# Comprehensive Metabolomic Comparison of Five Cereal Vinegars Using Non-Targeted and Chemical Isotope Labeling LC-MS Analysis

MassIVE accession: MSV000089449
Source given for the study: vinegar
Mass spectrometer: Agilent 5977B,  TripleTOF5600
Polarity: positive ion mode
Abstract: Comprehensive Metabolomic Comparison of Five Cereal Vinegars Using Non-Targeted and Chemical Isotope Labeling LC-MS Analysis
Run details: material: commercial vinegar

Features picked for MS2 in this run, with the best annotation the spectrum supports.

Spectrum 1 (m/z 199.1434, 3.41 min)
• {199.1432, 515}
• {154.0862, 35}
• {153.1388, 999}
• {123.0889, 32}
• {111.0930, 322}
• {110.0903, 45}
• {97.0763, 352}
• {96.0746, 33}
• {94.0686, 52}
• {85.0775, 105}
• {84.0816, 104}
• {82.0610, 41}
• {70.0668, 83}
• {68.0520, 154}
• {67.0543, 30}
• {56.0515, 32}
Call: C10H19N2O2+; most likely C10H18N2O2 as [M+H]+. No structure assigned. Class: Carboxylic acids and derivatives.
Chance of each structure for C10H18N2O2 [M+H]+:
  2-(3-cyanopropylamino)-4-methylpentanoic acid, CC(C)CC(NCCCC#N)C(=O)O, p=0.42
  2-(3,4-dihydro-2H-pyrrol-5-ylamino)-4-methylpentanoic acid, CC(C)CC(NC1=NCCC1)C(=O)O, p=0.23
  none of these, p=0.35
Peak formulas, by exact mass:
  m/z 84.0816 C5H10N+
  m/z 97.0763 C5H9N2+
  m/z 111.0930 C6H11N2+
  m/z 153.1388 C9H17N2+
  m/z 199.1432 precursor

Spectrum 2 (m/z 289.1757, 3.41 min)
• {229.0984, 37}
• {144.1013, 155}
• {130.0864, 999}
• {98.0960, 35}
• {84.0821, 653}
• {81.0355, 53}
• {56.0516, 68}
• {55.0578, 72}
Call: C13H25N2O5+; most likely C13H24N2O5 as [M+H]+. No structure assigned. Class: Carboxylic acids and derivatives.
Peak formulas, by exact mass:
  m/z 84.0821 C5H10N+
  m/z 130.0864 C6H12NO2+
  m/z 144.1013 C7H14NO2+

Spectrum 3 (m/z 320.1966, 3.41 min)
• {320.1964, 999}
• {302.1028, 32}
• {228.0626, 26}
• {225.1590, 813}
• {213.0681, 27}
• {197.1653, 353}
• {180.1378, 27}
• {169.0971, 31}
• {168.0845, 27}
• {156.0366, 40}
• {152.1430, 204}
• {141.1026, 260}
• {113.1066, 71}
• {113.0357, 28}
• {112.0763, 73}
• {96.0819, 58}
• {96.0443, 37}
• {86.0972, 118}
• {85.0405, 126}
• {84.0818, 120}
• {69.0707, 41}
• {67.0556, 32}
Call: The ion is C17H26N3O3+.
Peak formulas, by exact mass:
  m/z 69.0707 C5H9+
  m/z 84.0818 C5H10N+
  m/z 85.0405 C3H5N2O+
  m/z 86.0972 C5H12N+
  m/z 96.0443 C5H6NO+
  m/z 96.0819 C6H10N+
  m/z 112.0763 C6H10NO+
  m/z 113.1066 C6H13N2+
  m/z 141.1026 C7H13N2O+
  m/z 152.1430 C10H18N+
  m/z 197.1653 C11H21N2O+
  m/z 225.1590 C12H21N2O2+
  m/z 320.1964 precursor

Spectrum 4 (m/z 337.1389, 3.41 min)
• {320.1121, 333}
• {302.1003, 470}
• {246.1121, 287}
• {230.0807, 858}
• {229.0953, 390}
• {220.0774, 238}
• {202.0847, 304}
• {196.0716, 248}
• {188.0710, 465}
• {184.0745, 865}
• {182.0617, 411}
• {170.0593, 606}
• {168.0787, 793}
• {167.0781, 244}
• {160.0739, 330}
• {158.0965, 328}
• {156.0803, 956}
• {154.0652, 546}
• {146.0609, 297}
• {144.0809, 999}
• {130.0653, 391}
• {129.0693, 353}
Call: Ion C16H21N2O6+; neutral C16H20N2O6, RDBE 8; structure open.
Peak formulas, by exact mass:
  m/z 129.0693 C10H9+
  m/z 130.0653 C9H8N+
  m/z 144.0809 C10H10N+
  m/z 146.0609 C9H8NO+
  m/z 154.0652 C11H8N+
  m/z 156.0803 C11H10N+
  m/z 158.0965 C11H12N+
  m/z 170.0593 C11H8NO+
  m/z 184.0745 C12H10NO+
  m/z 188.0710 C11H10NO2+
  m/z 220.0774 C15H10NO+
  m/z 230.0807 C13H12NO3+
  m/z 246.1121 C14H16NO3+
  m/z 302.1003 C16H16NO5+
  m/z 320.1121 C16H18NO6+

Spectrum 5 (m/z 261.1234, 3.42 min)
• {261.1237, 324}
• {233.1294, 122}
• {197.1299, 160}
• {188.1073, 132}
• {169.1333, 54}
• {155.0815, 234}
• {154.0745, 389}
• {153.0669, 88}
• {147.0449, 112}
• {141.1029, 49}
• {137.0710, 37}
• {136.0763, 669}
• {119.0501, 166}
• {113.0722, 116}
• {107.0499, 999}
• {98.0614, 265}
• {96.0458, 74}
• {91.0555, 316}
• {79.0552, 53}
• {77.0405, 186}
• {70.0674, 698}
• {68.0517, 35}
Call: cyclo(tyrosyl-prolyl), O=C1NC(Cc2ccc(O)cc2)C(=O)N2CCCC12 or a close isomer (C14H16N2O3, [M+H]+). Class: Carboxylic acids and derivatives.
Chance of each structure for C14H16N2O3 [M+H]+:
  cyclo(tyrosyl-prolyl), O=C1NC(Cc2ccc(O)cc2)C(=O)N2CCCC12, p=0.95
  none of these, p=0.05
Peak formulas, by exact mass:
  m/z 79.0552 C6H7+
  m/z 91.0555 C7H7+
  m/z 98.0614 C5H8NO+
  m/z 107.0499 C7H7O+
  m/z 113.0722 C5H9N2O+
  m/z 119.0501 C8H7O+
  m/z 136.0763 C8H10NO+
  m/z 141.1029 C7H13N2O+
  m/z 147.0449 C9H7O2+
  m/z 153.0669 C7H9N2O2+
  m/z 155.0815 C7H11N2O2+
  m/z 188.1073 C12H14NO+
  m/z 233.1294 C13H17N2O2+
  m/z 261.1237 precursor

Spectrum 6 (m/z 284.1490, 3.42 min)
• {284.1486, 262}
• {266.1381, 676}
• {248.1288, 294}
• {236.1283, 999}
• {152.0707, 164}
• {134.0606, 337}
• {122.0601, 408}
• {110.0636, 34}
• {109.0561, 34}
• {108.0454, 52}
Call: C14H22NO5+; most likely C14H21NO5 as [M+H]+. No structure assigned.
Peak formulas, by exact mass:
  m/z 108.0454 C6H6NO+
  m/z 122.0601 C7H8NO+
  m/z 134.0606 C8H8NO+
  m/z 152.0707 C8H10NO2+
  m/z 236.1283 C13H18NO3+
  m/z 248.1288 C14H18NO3+
  m/z 266.1381 C14H20NO4+
  m/z 284.1486 precursor

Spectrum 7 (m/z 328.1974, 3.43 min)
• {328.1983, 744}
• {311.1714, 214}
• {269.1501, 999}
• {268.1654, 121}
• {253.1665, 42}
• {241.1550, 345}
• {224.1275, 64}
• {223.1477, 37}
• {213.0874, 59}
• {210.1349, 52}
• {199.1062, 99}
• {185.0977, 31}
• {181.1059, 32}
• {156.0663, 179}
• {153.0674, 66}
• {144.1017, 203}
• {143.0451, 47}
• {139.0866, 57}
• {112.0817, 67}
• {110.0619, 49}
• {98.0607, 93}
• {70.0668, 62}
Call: C14H26N5O4+; most likely C14H25N5O4 as [M+H]+. No structure assigned. Class: Carboxylic acids and derivatives.
Peak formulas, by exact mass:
  m/z 98.0607 C5H8NO+
  m/z 139.0866 C7H11N2O+
  m/z 143.0451 C5H7N2O3+
  m/z 144.1017 C7H14NO2+
  m/z 156.0663 C7H10NO3+
  m/z 210.1349 C9H16N5O+
  m/z 213.0874 C9H13N2O4+
  m/z 224.1275 C12H18NO3+
  m/z 241.1550 C12H21N2O3+
  m/z 253.1665 C12H21N4O2+
  m/z 268.1654 C13H22N3O3+
  m/z 269.1501 C13H21N2O4+
  m/z 311.1714 C14H23N4O4+
  m/z 328.1983 precursor

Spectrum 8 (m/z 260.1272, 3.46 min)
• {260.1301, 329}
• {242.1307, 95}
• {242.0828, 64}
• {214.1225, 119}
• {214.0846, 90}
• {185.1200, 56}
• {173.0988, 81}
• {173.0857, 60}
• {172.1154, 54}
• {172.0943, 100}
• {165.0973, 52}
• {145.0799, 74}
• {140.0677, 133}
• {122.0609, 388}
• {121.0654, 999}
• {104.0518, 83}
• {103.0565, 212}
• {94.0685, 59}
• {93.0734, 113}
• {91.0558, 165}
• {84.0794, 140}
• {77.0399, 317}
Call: C15H18NO3+; most likely C15H17NO3 as [M+H]+. No structure assigned.
Peak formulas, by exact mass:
  m/z 77.0399 C6H5+
  m/z 121.0654 C8H9O+
  m/z 122.0609 C7H8NO+
  m/z 214.1225 C14H16NO+
  m/z 260.1301 precursor

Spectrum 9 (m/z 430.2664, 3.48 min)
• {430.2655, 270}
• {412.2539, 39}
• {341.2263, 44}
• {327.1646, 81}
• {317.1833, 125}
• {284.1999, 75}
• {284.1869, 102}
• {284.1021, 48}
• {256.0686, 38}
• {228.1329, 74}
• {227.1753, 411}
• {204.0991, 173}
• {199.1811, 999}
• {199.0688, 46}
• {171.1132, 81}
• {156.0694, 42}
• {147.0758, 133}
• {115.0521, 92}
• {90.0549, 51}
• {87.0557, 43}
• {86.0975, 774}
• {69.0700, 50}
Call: C19H36N5O6+; most likely C19H35N5O6 as [M+H]+. No structure assigned. Class: Polypeptides.
Peak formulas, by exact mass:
  m/z 69.0700 C5H9+
  m/z 86.0975 C5H12N+
  m/z 87.0557 C3H7N2O+
  m/z 90.0549 C3H8NO2+
  m/z 147.0758 C5H11N2O3+
  m/z 171.1132 C8H15N2O2+
  m/z 199.1811 C11H23N2O+
  m/z 204.0991 C7H14N3O4+
  m/z 227.1753 C12H23N2O2+
  m/z 228.1329 C10H18N3O3+
  m/z 317.1833 C13H25N4O5+
  m/z 327.1646 C14H23N4O5+
  m/z 430.2655 precursor

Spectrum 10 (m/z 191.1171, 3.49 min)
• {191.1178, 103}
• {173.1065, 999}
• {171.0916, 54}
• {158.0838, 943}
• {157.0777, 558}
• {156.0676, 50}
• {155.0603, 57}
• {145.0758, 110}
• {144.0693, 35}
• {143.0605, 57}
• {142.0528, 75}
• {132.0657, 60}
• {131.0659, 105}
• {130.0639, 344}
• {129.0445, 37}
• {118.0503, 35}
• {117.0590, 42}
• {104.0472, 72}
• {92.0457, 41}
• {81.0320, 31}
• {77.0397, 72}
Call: C11H15N2O+; most likely C11H14N2O as [M+H]+. No structure assigned.
Peak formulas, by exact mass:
  m/z 77.0397 C6H5+
  m/z 130.0639 C9H8N+
  m/z 143.0605 C9H7N2+
  m/z 145.0758 C9H9N2+
  m/z 173.1065 C11H13N2+
  m/z 191.1178 precursor

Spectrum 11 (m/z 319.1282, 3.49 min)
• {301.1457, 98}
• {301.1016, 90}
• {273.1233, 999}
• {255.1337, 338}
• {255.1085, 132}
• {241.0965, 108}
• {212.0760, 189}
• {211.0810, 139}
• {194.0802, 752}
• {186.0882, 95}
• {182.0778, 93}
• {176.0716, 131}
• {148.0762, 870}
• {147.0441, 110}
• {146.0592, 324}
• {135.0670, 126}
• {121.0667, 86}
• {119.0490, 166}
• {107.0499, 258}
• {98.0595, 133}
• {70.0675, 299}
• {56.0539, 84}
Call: C16H19N2O5+; most likely C16H18N2O5 as [M+H]+. No structure assigned. Class: Carboxylic acids and derivatives.
Peak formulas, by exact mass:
  m/z 98.0595 C5H8NO+
  m/z 107.0499 C7H7O+
  m/z 119.0490 C8H7O+
  m/z 146.0592 C9H8NO+
  m/z 147.0441 C9H7O2+
  m/z 148.0762 C9H10NO+
  m/z 176.0716 C10H10NO2+
  m/z 194.0802 C10H12NO3+
  m/z 241.0965 C14H13N2O2+
  m/z 273.1233 C15H17N2O3+

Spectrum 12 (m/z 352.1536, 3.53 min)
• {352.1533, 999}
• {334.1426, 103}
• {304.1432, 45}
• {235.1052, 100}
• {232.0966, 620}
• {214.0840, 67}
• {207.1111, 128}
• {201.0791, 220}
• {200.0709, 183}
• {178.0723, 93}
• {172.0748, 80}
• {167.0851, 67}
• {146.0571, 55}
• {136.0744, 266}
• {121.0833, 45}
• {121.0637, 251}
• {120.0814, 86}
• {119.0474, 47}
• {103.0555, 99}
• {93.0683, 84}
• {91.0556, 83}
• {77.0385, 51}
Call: The ion is C21H22NO4+.
Peak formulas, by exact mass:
  m/z 77.0385 C6H5+
  m/z 91.0556 C7H7+
  m/z 103.0555 C8H7+
  m/z 120.0814 C8H10N+
  m/z 121.0637 C8H9O+
  m/z 167.0851 C13H11+
  m/z 172.0748 C11H10NO+
  m/z 200.0709 C12H10NO2+
  m/z 232.0966 C13H14NO3+
  m/z 334.1426 C21H20NO3+
  m/z 352.1533 precursor

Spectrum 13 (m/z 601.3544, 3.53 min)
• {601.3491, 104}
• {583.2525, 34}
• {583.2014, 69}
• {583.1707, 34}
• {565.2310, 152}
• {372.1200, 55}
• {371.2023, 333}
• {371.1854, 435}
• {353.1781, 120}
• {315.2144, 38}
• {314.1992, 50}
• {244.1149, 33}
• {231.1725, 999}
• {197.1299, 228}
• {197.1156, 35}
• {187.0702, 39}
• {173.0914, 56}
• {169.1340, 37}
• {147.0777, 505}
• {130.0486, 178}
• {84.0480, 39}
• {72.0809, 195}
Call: C27H49N6O9+; most likely C27H48N6O9 as [M+H]+. No structure assigned. Class: Carboxylic acids and derivatives.
Peak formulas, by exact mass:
  m/z 72.0809 C4H10N+
  m/z 147.0777 C5H11N2O3+
  m/z 173.0914 C7H13N2O3+
  m/z 197.1299 C10H17N2O2+
  m/z 601.3491 precursor

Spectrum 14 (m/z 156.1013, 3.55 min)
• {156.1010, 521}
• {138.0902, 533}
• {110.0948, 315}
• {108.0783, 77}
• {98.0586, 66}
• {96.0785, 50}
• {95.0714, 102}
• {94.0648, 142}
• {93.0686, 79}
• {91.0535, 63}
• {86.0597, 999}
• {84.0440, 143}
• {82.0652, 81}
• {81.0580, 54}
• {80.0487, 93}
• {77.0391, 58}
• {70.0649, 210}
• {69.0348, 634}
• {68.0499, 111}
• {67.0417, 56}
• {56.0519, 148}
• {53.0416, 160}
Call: The ion is C8H14NO2+.
Peak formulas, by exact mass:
  m/z 68.0499 C4H6N+
  m/z 69.0348 C4H5O+
  m/z 70.0649 C4H8N+
  m/z 77.0391 C6H5+
  m/z 80.0487 C5H6N+
  m/z 82.0652 C5H8N+
  m/z 84.0440 C4H6NO+
  m/z 86.0597 C4H8NO+
  m/z 91.0535 C7H7+
  m/z 94.0648 C6H8N+
  m/z 138.0902 C8H12NO+
  m/z 156.1010 precursor

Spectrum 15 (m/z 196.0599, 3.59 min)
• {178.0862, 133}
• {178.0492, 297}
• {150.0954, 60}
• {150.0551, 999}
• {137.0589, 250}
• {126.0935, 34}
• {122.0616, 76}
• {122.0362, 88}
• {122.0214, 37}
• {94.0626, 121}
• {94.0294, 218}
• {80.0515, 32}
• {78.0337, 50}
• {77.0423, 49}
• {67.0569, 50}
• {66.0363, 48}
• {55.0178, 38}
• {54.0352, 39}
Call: C9H10NO4+; most likely C9H9NO4 as [M+H]+. No structure assigned.
Peak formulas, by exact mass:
  m/z 78.0337 C5H4N+
  m/z 94.0294 C5H4NO+
  m/z 137.0589 C8H9O2+
  m/z 150.0551 C8H8NO2+
  m/z 178.0492 C9H8NO3+

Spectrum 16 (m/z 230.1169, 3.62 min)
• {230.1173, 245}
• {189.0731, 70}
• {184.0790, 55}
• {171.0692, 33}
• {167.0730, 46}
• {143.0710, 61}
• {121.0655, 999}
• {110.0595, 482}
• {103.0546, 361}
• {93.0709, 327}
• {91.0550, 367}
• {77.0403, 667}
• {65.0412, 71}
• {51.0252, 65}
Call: The ion is C14H16NO2+.
Peak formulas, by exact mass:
  m/z 91.0550 C7H7+
  m/z 93.0709 C7H9+
  m/z 103.0546 C8H7+
  m/z 110.0595 C6H8NO+
  m/z 121.0655 C8H9O+
  m/z 230.1173 precursor

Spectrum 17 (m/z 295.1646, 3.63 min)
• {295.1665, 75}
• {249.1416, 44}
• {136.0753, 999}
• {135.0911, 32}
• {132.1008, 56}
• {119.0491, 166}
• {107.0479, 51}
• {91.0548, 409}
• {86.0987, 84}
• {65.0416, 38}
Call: H-Tyr-Leu-OH, CC(C)CC(NC(=O)C(N)Cc1ccc(O)cc1)C(=O)O or a close isomer (C15H22N2O4, [M+H]+). Class: Carboxylic acids and derivatives.
Chance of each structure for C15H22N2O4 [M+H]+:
  H-Tyr-Leu-OH, CC(C)CC(NC(=O)C(N)Cc1ccc(O)cc1)C(=O)O, p=0.20
  H-Tyr-Ile-OH, CCC(C)C(NC(=O)C(N)Cc1ccc(O)cc1)C(=O)O, p=0.09
  none of these, p=0.71
Peak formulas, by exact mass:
  m/z 91.0548 C7H7+
  m/z 107.0479 C7H7O+
  m/z 119.0491 C8H7O+
  m/z 132.1008 C6H14NO2+
  m/z 136.0753 C8H10NO+
  m/z 295.1665 precursor

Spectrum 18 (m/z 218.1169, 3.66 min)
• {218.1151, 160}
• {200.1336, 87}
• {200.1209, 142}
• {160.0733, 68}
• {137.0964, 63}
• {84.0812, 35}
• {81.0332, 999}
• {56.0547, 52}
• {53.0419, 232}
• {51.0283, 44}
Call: The ion is C13H16NO2+.
Peak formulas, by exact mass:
  m/z 81.0332 C5H5O+
  m/z 137.0964 C9H13O+
  m/z 218.1151 precursor

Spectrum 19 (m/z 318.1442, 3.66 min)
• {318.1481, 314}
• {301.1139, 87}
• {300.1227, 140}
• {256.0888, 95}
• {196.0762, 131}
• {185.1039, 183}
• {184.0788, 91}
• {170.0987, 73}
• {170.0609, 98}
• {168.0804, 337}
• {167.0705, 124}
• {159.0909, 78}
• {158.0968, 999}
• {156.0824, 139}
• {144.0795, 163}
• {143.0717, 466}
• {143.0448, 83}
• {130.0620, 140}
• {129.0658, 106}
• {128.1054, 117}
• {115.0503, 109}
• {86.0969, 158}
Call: C16H20N3O4+; most likely C16H19N3O4 as [M+H]+. No structure assigned. Class: Harmala alkaloids.
Chance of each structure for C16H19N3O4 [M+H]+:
  CC1NC(C(=O)NC(CO)C(=O)O)Cc2c1[nH]c1ccccc21 (in silico), p=0.19
  none of these, p=0.81
Peak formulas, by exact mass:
  m/z 86.0969 C5H12N+
  m/z 115.0503 C4H7N2O2+
  m/z 129.0658 C5H9N2O2+
  m/z 130.0620 C4H8N3O2+
  m/z 143.0448 C5H7N2O3+
  m/z 158.0968 C11H12N+
  m/z 159.0909 C10H11N2+
  m/z 167.0705 C9H11O3+
  m/z 168.0804 C12H10N+
  m/z 170.0609 C11H8NO+
  m/z 196.0762 C13H10NO+
  m/z 318.1481 precursor

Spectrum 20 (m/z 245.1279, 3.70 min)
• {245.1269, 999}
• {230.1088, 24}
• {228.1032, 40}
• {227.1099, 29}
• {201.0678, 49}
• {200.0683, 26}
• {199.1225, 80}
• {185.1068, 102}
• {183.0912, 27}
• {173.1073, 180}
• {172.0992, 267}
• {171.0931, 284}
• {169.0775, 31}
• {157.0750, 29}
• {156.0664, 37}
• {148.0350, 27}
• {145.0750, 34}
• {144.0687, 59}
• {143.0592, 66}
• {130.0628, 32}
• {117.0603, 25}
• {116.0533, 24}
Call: The ion is C14H17N2O2+.
Peak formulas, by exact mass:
  m/z 143.0592 C9H7N2+
  m/z 145.0750 C9H9N2+
  m/z 157.0750 C10H9N2+
  m/z 169.0775 C11H9N2+
  m/z 171.0931 C11H11N2+
  m/z 173.1073 C11H13N2+
  m/z 183.0912 C12H11N2+
  m/z 185.1068 C12H13N2+
  m/z 199.1225 C13H15N2+
  m/z 228.1032 C14H14NO2+
  m/z 245.1269 precursor

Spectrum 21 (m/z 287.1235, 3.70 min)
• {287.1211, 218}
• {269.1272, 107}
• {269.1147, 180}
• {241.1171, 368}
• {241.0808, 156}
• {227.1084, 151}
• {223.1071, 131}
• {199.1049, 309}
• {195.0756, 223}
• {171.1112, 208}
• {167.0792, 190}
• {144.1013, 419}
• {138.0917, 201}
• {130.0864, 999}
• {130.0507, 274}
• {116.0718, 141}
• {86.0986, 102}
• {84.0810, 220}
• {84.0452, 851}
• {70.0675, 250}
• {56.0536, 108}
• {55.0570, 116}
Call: C12H19N2O6+; most likely C12H18N2O6 as [M+H]+. No structure assigned. Class: Carboxylic acids and derivatives.
Peak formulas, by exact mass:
  m/z 84.0452 C4H6NO+
  m/z 84.0810 C5H10N+
  m/z 116.0718 C5H10NO2+
  m/z 130.0507 C5H8NO3+
  m/z 130.0864 C6H12NO2+
  m/z 138.0917 C8H12NO+
  m/z 144.1013 C7H14NO2+
  m/z 195.0756 C9H11N2O3+
  m/z 223.1071 C11H15N2O3+
  m/z 241.0808 C10H13N2O5+
  m/z 241.1171 C11H17N2O4+
  m/z 269.1147 C12H17N2O5+
  m/z 287.1211 precursor

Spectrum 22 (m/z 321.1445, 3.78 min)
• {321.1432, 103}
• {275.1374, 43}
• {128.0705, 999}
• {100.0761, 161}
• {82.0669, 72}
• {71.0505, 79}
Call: C16H21N2O5+; most likely C16H20N2O5 as [M+H]+. No structure assigned. Class: Carboxylic acids and derivatives.
Chance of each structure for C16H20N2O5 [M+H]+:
  O=C(CN1CCCC1C(=O)O)NC(Cc1ccccc1)C(=O)O (in silico), p=0.19
  none of these, p=0.81
Peak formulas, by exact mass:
  m/z 100.0761 C5H10NO+
  m/z 128.0705 C6H10NO2+
  m/z 275.1374 C15H19N2O3+
  m/z 321.1432 precursor

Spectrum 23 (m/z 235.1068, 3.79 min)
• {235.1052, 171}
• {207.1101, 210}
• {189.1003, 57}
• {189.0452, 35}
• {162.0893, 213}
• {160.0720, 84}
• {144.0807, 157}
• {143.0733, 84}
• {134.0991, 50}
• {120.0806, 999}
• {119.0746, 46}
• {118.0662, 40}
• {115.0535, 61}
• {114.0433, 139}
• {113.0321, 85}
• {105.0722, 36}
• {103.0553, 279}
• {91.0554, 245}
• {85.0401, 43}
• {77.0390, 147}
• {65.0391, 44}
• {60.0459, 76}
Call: C12H15N2O3+; most likely C12H14N2O3 as [M+H]+. No structure assigned. Class: Carboxylic acids and derivatives.
Chance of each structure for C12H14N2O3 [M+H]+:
  CYCLO(-PHE-SER), O=C1NC(Cc2ccccc2)C(=O)NC1CO, p=0.24
  6-benzyl-3-hydroxy-3-methylpiperazine-2,5-dione, CC1(O)NC(=O)C(Cc2ccccc2)NC1=O, p=0.06
  NC(CO)C1=NC(Cc2ccccc2)C(=O)O1 (in silico), p=0.03
  none of these, p=0.67
Peak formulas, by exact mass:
  m/z 65.0391 C5H5+
  m/z 77.0390 C6H5+
  m/z 85.0401 C3H5N2O+
  m/z 91.0554 C7H7+
  m/z 103.0553 C8H7+
  m/z 115.0535 C9H7+
  m/z 118.0662 C8H8N+
  m/z 120.0806 C8H10N+
  m/z 144.0807 C10H10N+
  m/z 235.1052 precursor

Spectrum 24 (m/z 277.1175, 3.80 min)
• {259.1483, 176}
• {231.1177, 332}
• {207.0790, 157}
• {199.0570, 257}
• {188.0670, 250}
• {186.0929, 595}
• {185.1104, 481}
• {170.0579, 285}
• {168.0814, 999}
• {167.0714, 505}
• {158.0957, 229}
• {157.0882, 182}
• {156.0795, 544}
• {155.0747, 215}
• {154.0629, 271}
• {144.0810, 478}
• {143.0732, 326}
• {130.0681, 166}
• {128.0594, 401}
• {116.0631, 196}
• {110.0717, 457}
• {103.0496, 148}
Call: C14H17N2O4+; most likely C14H16N2O4 as [M+H]+. No structure assigned.
Chance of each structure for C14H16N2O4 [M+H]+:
  O=C(O)C1Cc2c([nH]c3ccccc23)C(C(O)CO)N1, p=0.30
  O=C(O)C1CC2C(=Nc3ccccc32)C(CO)(CO)N1, p=0.16
  none of these, p=0.54
Peak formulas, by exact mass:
  m/z 103.0496 C3H7N2O2+
  m/z 144.0810 C10H10N+
  m/z 158.0957 C11H12N+
  m/z 167.0714 C9H11O3+
  m/z 168.0814 C12H10N+
  m/z 186.0929 C12H12NO+

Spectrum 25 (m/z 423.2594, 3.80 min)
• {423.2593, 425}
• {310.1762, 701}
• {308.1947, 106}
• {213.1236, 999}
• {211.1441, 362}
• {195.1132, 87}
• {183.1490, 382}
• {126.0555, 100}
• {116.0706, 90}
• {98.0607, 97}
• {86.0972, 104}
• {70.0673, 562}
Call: C21H35N4O5+; most likely C21H34N4O5 as [M+H]+. No structure assigned. Class: Polypeptides.
Chance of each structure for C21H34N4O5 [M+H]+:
  CC(C)CC(N)C(=O)N1CCCC1C(=O)N1CCCC1C(=O)N1CCCC1C(=O)O (in silico), p=0.12
  CCC(C)C(N)C(=O)N1CCCC1C(=O)N1CCCC1C(=O)N1CCCC1C(=O)O (in silico), p=0.09
  none of these, p=0.79
Peak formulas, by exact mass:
  m/z 86.0972 C5H12N+
  m/z 98.0607 C5H8NO+
  m/z 116.0706 C5H10NO2+
  m/z 126.0555 C6H8NO2+
  m/z 183.1490 C10H19N2O+
  m/z 195.1132 C10H15N2O2+
  m/z 211.1441 C11H19N2O2+
  m/z 213.1236 C10H17N2O3+
  m/z 308.1947 C16H26N3O3+
  m/z 310.1762 C15H24N3O4+
  m/z 423.2593 precursor
